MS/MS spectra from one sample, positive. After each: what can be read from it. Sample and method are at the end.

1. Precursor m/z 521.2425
below 10%: m/z 136.075 [C8H10NO+]; 113.068; 98.054; 108.051; 119.047; 263.125
10-30%: m/z 262.129
30-70%: m/z 107.046 [C2H7N2O3+]
above 70% of base peak: m/z 261.124 [C14H17N2O3+]
The ion is C28H33N4O6+. It comes off at 321 s.

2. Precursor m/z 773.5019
below 10%: m/z 323.237 [C23H31O+]; 173.100; 333.222 [C24H29O+]; 352.235; 389.259; 109.064 [C7H9O+]; 95.080; 97.059; 148.084; 371.248; 107.082
10-30%: m/z 370.246; 147.081 [C10H11O+]; 121.063; 351.233 [C24H31O2+]
30-70%: m/z 388.257
above 70% of base peak: m/z 387.254 [C24H35O4+]; 369.243 [C24H33O3+]
The ion is C48H69O8+. Likely class: Steroids and steroid derivatives. It comes off at 1017 s.

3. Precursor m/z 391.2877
below 10%: m/z 319.241 [C24H31+ (H8O4 lost)]; 338.255; 109.098; 327.269 [C23H35O+ (CH2O2 + H2O lost)]; 133.099; 91.047; 121.098
10-30%: m/z 356.266; 310.261; 105.067; 145.101 [C11H13+]; 107.082; 119.082; 374.277
30-70%: m/z 373.275 [C24H37O3+ (H2O lost)]; 337.251 [C24H33O+ (3 H2O lost)]
above 70% of base peak: m/z 309.258 [C23H33+ (CH6O4 lost)]; 355.264 [C24H35O2+ (2 H2O lost)]
The ion is C24H39O4+. This ion alone may not settle the call. It comes off at 1121 s.

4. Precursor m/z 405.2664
below 10%: m/z 352.230; 105.068; 107.080; 305.223; 335.240; 389.261; 119.084 [C9H11+]; 307.237; 269.152; 334.217
10-30%: m/z 353.248; 370.246; 323.238 [C23H31O+ (CH6O4 lost)]; 371.252; 387.254 [C24H35O4+ (H2O lost)]; 333.216
30-70%: m/z 351.231 [C24H31O2+ (3 H2O lost)]
above 70% of base peak: m/z 369.242 [C24H33O3+ (2 H2O lost)]
C24H37O5+; most likely C24H36O5 as [M+H]+. No structure assigned. It comes off at 916 s.
Possible structures for C24H36O5 [M+H]+ (probability): 7% 7beta-hydroxy-3,12-dioxo-5beta-cholan-24-oate, CC(CCC(=O)O)C1CCC2C3C(O)CC4CC(=O)CCC4(C)C3CC(=O)C12C | 5% 3alpha,12alpha-Dihydroxy-6-oxo-5beta-chol-7-en-24-oic Acid, CC(CCC(=O)O)C1CCC2C3=CC(=O)C4CC(O)CCC4(C)C3CC(O)C21C | 5% 3alpha-Hydroxy-11,12-dioxo-5beta-cholan-24-oic Acid, CC(CCC(=O)O)C1CCC2C3CCC4CC(O)CCC4(C)C3C(=O)C(=O)C12C | 83% other

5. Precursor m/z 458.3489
below 10%: m/z 121.064 [C8H9O+]; 442.320; 271.154 [C14H23O5+ (C11H25NO lost)]; 133.087; 335.259; 292.235; 277.211; 105.070
10-30%: m/z 441.319 [C25H45O6+ (NH3 lost)]; 316.183; 291.233
above 70% of base peak: m/z 315.180 [C16H27O6+ (C9H21N lost)]
C25H48NO6+; most likely C25H44O6 as [M+NH4]+. No structure assigned. It comes off at 1544 s.
Possible structures for C25H44O6 [M+NH4]+ (probability): 26% CCCCCCC(C)(C)c1ccc(OCCOCCOCCOCCOCCO)cc1 | 11% CCCCCCCCCc1ccc(OCCOCCOCCOCCOCCO)cc1 | 4% CCCCCC(C)(CC)c1ccc(OCCOCCOCCOCCOCCO)cc1 | 59% other

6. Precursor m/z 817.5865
below 10%: m/z 357.271; 375.278; 337.250; 800.570; 338.256; 393.286; 319.241; 105.065; 817.578 [C48H81O10+ precursor]; 799.569
10-30%: m/z 391.284 [C24H39O4+]; 392.286
30-70%: m/z 356.267; 374.277
above 70% of base peak: m/z 355.263 [C24H35O2+]; 373.274 [C24H37O3+]
The ion is C48H81O10+. It comes off at 814 s.
Possible structures for C24H40O5 [2M+H]+ (probability): 30% cholic acid, CC(CCC(=O)O)C1CCC2C3C(O)CC4CC(O)CCC4(C)C3CC(O)C12C | 70% other

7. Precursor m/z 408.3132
below 10%: m/z 119.082; 338.258; 109.098; 121.097; 131.083; 133.100; 392.286
10-30%: m/z 356.267; 337.252 [C24H33O+ (H9NO3 lost)]; 374.276; 391.284 [C24H39O4+ (NH3 lost)]; 310.260; 105.067; 145.100; 107.083
30-70%: m/z 309.258 [C23H33+ (CH9NO4 lost)]
above 70% of base peak: m/z 355.263 [C24H35O2+ (2 H2O + NH3 lost)]; 373.275 [C24H37O3+ (H2O + NH3 lost)]
[M+NH4]+ of C24H38O4. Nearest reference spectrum 12-Ketolithocholic acid, CC(CCC(=O)O)C1CCC2C3CCC4CC(O)CCC4(C)C3CC(=O)C12C; the fit is partial, so an isomer is as likely. It comes off at 1122 s.

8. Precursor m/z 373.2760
below 10%: m/z 338.241; 119.080; 327.265; 91.047; 107.086 [C8H11+]; 357.264; 109.099; 320.237
10-30%: m/z 337.249; 310.259; 105.064; 373.277 [C24H37O3+ precursor]; 354.209; 336.194; 319.244 [C24H31+ (3 H2O lost)]
30-70%: m/z 356.265
above 70% of base peak: m/z 355.262 [C24H35O2+ (H2O lost)]; 309.257 [C23H33+ (CH2O2 + H2O lost)]
The ion is C24H37O3+. It comes off at 1119 s.

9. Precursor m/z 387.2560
10-30%: m/z 370.244; 97.060; 105.066; 147.082 [C10H11O+]; 119.082; 333.220 [C24H29O+ (3 H2O lost)]; 387.253 [C24H35O4+ precursor]; 324.240; 107.079; 352.236; 91.048; 123.078; 95.079
30-70%: m/z 121.064 [C8H9O+]; 351.232 [C24H31O2+ (2 H2O lost)]; 109.064 [C7H9O+]
above 70% of base peak: m/z 369.243 [C24H33O3+ (H2O lost)]; 323.236 [C23H31O+ (CH2O2 + H2O lost)]
The ion is C24H35O4+. It comes off at 1017 s.

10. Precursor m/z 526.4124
below 10%: m/z 319.240; 338.255; 105.067; 457.357; 119.083; 107.082; 355.262; 145.100 [C11H13+]; 133.099; 475.368; 131.084; 109.097; 159.115
10-30%: m/z 474.366
30-70%: m/z 473.362 [C30H49O4+ (2 H2O + NH3 lost)]; 456.356; 337.253
above 70% of base peak: m/z 455.352 [C30H47O3+ (H9NO3 lost)]
C30H56NO6+; most likely C30H52O6 as [M+NH4]+. No structure assigned. It comes off at 1501 s.
Possible structures for C30H52O6 [M+NH4]+ (probability): 30% CCCCOCCOC(=O)CCC(C)C1CCC2C3C(O)CC4CC(O)CCC4(C)C3CC(O)C12C | 9% CC(CCC(=O)O)C1CCC2C3C(O)CC4CC(O)CC(C(C)OC(C)(C)C)C4(C)C3CC(O)C12C | 5% CCCCOC(C)OC(=O)CCC(C)C1CCC2C3C(O)CC4CC(O)CCC4(C)C3CC(O)C12C | 56% other

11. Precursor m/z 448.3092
below 10%: m/z 105.068; 413.285; 339.263; 431.165; 335.246; 432.299; 95.077; 107.082; 309.249
10-30%: m/z 431.293; 414.299; 319.246 [C17H35O5+ (C9H7N lost)]; 356.256; 338.256
30-70%: m/z 337.252 [C24H33O+ (C2H9NO4 lost)]; 355.261; 412.285 [C26H38NO3+ (2 H2O lost)]
above 70% of base peak: m/z 430.296 [C26H40NO4+ (H2O lost)]
The ion is C26H42NO5+. It comes off at 926 s.

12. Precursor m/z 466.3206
below 10%: m/z 119.083; 107.083; 431.298; 414.290; 145.101 [C11H13+]; 133.099; 131.083; 143.084; 157.103 [C12H13+]; 109.098; 95.080
10-30%: m/z 430.297 [C26H40NO4+ (2 H2O lost)]; 319.242 [C24H31+ (C2H13NO6 lost)]; 105.067; 338.257
30-70%: m/z 337.254 [C24H33O+ (C2H11NO5 lost)]; 413.289
above 70% of base peak: m/z 412.286 [C26H38NO3+ (3 H2O lost)]
Tentative: glycocholic acid (C26H43NO6, [M+H]+), CC(CCC(=O)NCC(=O)O)C1CCC2C3C(O)CC4CC(O)CCC4(C)C3CC(O)C12C, or a close isomer. It comes off at 859 s.

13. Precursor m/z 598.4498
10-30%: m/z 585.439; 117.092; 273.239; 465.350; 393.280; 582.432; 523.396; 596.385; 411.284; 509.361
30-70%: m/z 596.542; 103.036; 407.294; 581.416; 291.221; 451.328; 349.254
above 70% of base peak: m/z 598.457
Unassigned. It comes off at 1797 s.

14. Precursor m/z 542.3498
below 10%: m/z 389.267 [C24H37O4+ (C8H11NO2 lost)]; 542.344 [C32H48NO6+ precursor]; 105.065; 508.313; 373.265; 317.225; 336.233; 490.304; 355.253; 119.084; 107.082
10-30%: m/z 372.261; 354.250; 335.236 [C24H31O+]; 507.309 [C32H43O5+ (H2O + NH3 lost)]; 489.299 [C32H41O4+ (2 H2O + NH3 lost)]
above 70% of base peak: m/z 371.257 [C24H35O3+ (C8H13NO3 lost)]; 353.245 [C24H33O2+ (C8H15NO4 lost)]
C32H48NO6+; most likely C32H44O6 as [M+NH4]+. No structure assigned. Likely class: Steroids and steroid derivatives. It comes off at 1317 s.

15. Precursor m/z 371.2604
below 10%: m/z 105.067; 265.189; 352.221; 131.085; 355.259; 336.234; 107.082; 355.158; 294.111; 271.176; 142.073; 291.224; 325.175; 293.109
10-30%: m/z 354.253; 335.240 [C24H31O+ (2 H2O lost)]
above 70% of base peak: m/z 353.248 [C24H33O2+ (H2O lost)]; 371.258 [C24H35O3+ precursor]
The ion is C24H35O3+. It comes off at 951 s.

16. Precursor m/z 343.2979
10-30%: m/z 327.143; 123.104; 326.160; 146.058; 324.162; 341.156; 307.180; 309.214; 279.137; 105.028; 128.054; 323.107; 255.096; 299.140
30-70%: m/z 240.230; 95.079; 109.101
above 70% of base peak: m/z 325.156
No confident match or formula. It comes off at 960 s.

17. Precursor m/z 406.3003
below 10%: m/z 105.067; 326.257; 119.083; 107.081; 147.117 [C11H15+]; 145.100; 354.249; 373.264; 335.237; 133.098; 390.271; 307.243; 91.049
10-30%: m/z 372.261; 353.247 [C24H33O2+ (2 H2O + NH3 lost)]; 389.269 [C24H37O4+ (NH3 lost)]
30-70%: m/z 325.253 [C23H33O+ (CH7NO3 lost)]
above 70% of base peak: m/z 371.259 [C24H35O3+ (H2O + NH3 lost)]
C24H40NO4+; most likely C24H36O4 as [M+NH4]+. No structure assigned. Likely class: Steroids and steroid derivatives. It comes off at 1147 s.
Possible structures for C24H36O4 [M+NH4]+ (probability): 45% 3,12-Diketocholanic acid, CC(CCC(=O)O)C1CCC2C3CCC4CC(=O)CCC4(C)C3CC(=O)C12C | 7% 3,7-Diketocholanic acid, CC(CCC(=O)O)C1CCC2C3C(=O)CC4CC(=O)CCC4(C)C3CCC12C | 48% other

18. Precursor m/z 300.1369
below 10%: m/z 103.050 [C3H7N2O2+ (C13H11NO lost)]; 113.070; 131.064; 157.077; 120.078; 284.115; 146.057; 272.142; 128.045; 158.068; 106.058; 254.129; 139.088
10-30%: m/z 132.043
30-70%: m/z 300.133 [C16H18N3O3+ precursor]; 130.064 [C9H8N+ (C7H10N2O3 lost)]; 283.120
above 70% of base peak: m/z 282.124 [C16H16N3O2+ (H2O lost)]
C16H18N3O3+; most likely C16H17N3O3 as [M+H]+. No structure assigned. It comes off at 447 s.
Possible structures for C16H17N3O3 [M+H]+ (probability): 48% O=C1C2CC3(O)c4ccccc4NC3N2C(=O)C2CCCN12 | 52% other

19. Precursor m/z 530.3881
below 10%: m/z 337.249; 273.143; 383.334 [C27H43O+ (C5H9NO4 lost)]; 500.396; 385.311 [C26H41O2+ (C6H11NO3 lost)]; 106.068; 512.383; 272.161; 461.331; 493.367
10-30%: m/z 384.312 [C22H42NO4+ (C10H10O lost)]; 510.391; 478.341; 511.382
30-70%: m/z 105.066; 477.335 [C32H45O3+ (2 H2O + NH3 lost)]; 460.325
above 70% of base peak: m/z 459.324 [C32H43O2+ (H9NO3 lost)]
The ion is C32H52NO5+. It comes off at 1537 s.

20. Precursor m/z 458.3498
below 10%: m/z 133.086; 442.328; 292.237; 371.254; 335.253; 271.151; 103.050; 317.185; 325.252; 105.068; 91.049
10-30%: m/z 441.320 [C25H45O6+ (NH3 lost)]; 291.230; 316.184; 121.062
above 70% of base peak: m/z 315.181 [C16H27O6+ (C9H21N lost)]
C25H48NO6+; most likely C25H44O6 as [M+NH4]+. No structure assigned. It comes off at 1556 s.
Possible structures for C25H44O6 [M+NH4]+ (probability): 26% CCCCCCC(C)(C)c1ccc(OCCOCCOCCOCCOCCO)cc1 | 11% CCCCCCCCCc1ccc(OCCOCCOCCOCCOCCO)cc1 | 4% CCCCCC(C)(CC)c1ccc(OCCOCCOCCOCCOCCO)cc1 | 59% other

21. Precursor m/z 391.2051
below 10%: m/z 274.180; 152.060; 256.174; 153.069 [C5H14O3P+]; 292.082; 138.986; 253.049; 250.934
10-30%: m/z 252.053 [C12H13O4P+•]; 95.042
above 70% of base peak: m/z 251.047 [C12H12O4P+ (C10H20 lost)]
C22H32O4P+; most likely C22H31O4P as [M+H]+. No structure assigned. It comes off at 1778 s.
Possible structures for C22H31O4P [M+H]+ (probability): 30% Isodecyl diphenyl phosphate, CC(C)CCCCCCCOP(=O)(Oc1ccccc1)Oc1ccccc1 | 7% decyl diphenyl phosphate, CCCCCCCCCCOP(=O)(Oc1ccccc1)Oc1ccccc1 | 5% 3-ethyloctan-3-yl diphenyl phosphate, CCCCCC(CC)(CC)OP(=O)(Oc1ccccc1)Oc1ccccc1 | 3% 3,7-dimethyloctyl diphenyl phosphate, CC(C)CCCC(C)CCOP(=O)(Oc1ccccc1)Oc1ccccc1 | 55% other

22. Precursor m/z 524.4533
below 10%: m/z 509.429; 524.454 [C28H62NO7+ precursor]; 133.086; 284.181; 463.396; 522.595; 419.363; 314.310; 358.343; 327.200; 301.271; 464.400; 420.378
10-30%: m/z 508.425 [C27H58NO7+ (CH4 lost)]; 313.309; 357.333
30-70%: m/z 283.172
above 70% of base peak: m/z 507.425 [C28H59O7+ (NH3 lost)]
The ion is C28H62NO7+. It comes off at 1986 s.

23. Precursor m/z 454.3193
below 10%: m/z 105.067; 337.255 [C24H33O+ (CH11NO5 lost)]; 119.084; 107.084; 374.279; 357.267
10-30%: m/z 356.265; 373.275 [C24H37O3+ (CH7NO3 lost)]; 402.270; 454.318 [C25H44NO6+ precursor]
30-70%: m/z 401.268 [C25H37O4+ (2 H2O + NH3 lost)]
above 70% of base peak: m/z 355.264 [C24H35O2+ (CH9NO4 lost)]
C25H44NO6+; most likely C25H40O6 as [M+NH4]+. No structure assigned. It comes off at 1168 s.
Possible structures for C25H40O6 [M+NH4]+ (probability): 8% CC(CCC(=O)O)C1CCC2C3C(O)CC4CC(OC=O)CCC4(C)C3CC(O)C12C (in silico) | 6% CC(CC(C(=O)O)C(=O)O)C1CCC2C3CCC4CC(O)CCC4(C)C3CC(O)C12C | 86% other

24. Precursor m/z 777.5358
below 10%: m/z 335.238 [C24H31O+]; 307.242 [C23H31+]; 145.100 [C11H13+]; 391.274; 354.252; 373.265; 308.245; 148.119; 336.239; 165.126
10-30%: m/z 147.116 [C11H15+]; 353.247 [C24H33O2+]; 326.256
30-70%: m/z 325.253 [C23H33O+]; 372.262; 390.272
above 70% of base peak: m/z 371.259 [C24H35O3+]; 389.269 [C24H37O4+]
The ion is C48H73O8+. Likely class: Steroids and steroid derivatives. It comes off at 1146 s.

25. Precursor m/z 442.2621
below 10%: m/z 336.231 [C23H30NO+ (C3H6O4 lost)]; 105.057; 310.180 [C20H24NO2+ (C6H12O3 lost)]; 150.055 [C8H8NO2+]; 383.236; 106.062; 134.060 [C8H8NO+]; 268.168; 355.257
10-30%: m/z 407.241; 382.237 [C24H32NO3+ (C2H4O2 lost)]; 346.216 [C24H28NO+ (C2H8O4 lost)]; 425.241; 365.226; 388.229 [C26H30NO2+ (3 H2O lost)]
30-70%: m/z 424.247 [C26H34NO4+ (H2O lost)]; 364.223 [C21H32O5+•]
above 70% of base peak: m/z 406.237 [C26H32NO3+ (2 H2O lost)]
The ion is C26H36NO5+. It comes off at 1134 s.

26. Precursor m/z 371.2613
below 10%: m/z 105.068; 307.243 [C23H31+ (CH2O2 + H2O lost)]; 336.243; 119.085 [C9H11+]; 91.048; 308.241; 338.205; 355.257; 317.230; 327.254
10-30%: m/z 353.249 [C24H33O2+ (H2O lost)]; 326.252; 335.238 [C24H31O+ (2 H2O lost)]; 354.247
30-70%: m/z 371.256 [C24H35O3+ precursor]
above 70% of base peak: m/z 325.252 [C23H33O+ (CH2O2 lost)]
The ion is C24H35O3+. It comes off at 1148 s.

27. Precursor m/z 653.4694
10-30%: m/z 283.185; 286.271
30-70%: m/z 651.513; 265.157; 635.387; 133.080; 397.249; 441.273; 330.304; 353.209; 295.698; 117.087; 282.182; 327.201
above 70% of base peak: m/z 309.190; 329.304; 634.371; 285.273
Unassigned. It comes off at 1715 s.

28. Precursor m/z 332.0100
below 10%: m/z 103.050; 285.006; 270.983
10-30%: m/z 287.005; 287.999; 332.010 [C8H11FNO10S+ precursor]
30-70%: m/z 130.063
above 70% of base peak: m/z 286.003 [C7H9FNO8S+ (CH2O2 lost)]
Level 4: C8H11FNO10S+. It comes off at 703 s.

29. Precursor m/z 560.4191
below 10%: m/z 349.279; 321.237; 545.406; 335.260; 373.221 [C19H33O7+ (C11H25NO lost)]; 350.278; 277.218 [C18H29O2+]; 315.175; 372.226; 525.377 [C30H53O7+ (H2O + NH3 lost)]
10-30%: m/z 544.395; 305.250 [C20H33O2+]; 404.236; 291.231 [C19H31O2+]; 355.208
30-70%: m/z 403.235 [C20H35O8+ (C10H23N lost)]; 560.416 [C30H58NO8+ precursor]
above 70% of base peak: m/z 543.389 [C30H55O8+ (NH3 lost)]
C30H58NO8+; most likely C30H54O8 as [M+NH4]+. No structure assigned. It comes off at 1598 s.

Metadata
Organism or sample type: Bacillus velezensis
Instrument: micrOTOF-Q II
Preparation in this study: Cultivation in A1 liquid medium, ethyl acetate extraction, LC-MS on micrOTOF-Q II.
Study design: Marine bacterial isolates were grown in A1 liquid medium and extracted with ethyl acetate for molecular networking. The runs cover different isolates plus a medium control.
Material: culture extract
Extract: ethyl acetate
Medium: A1 liquid medium
Title: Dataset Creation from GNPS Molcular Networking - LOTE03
Keywords: Marine, Bacteria
Accession: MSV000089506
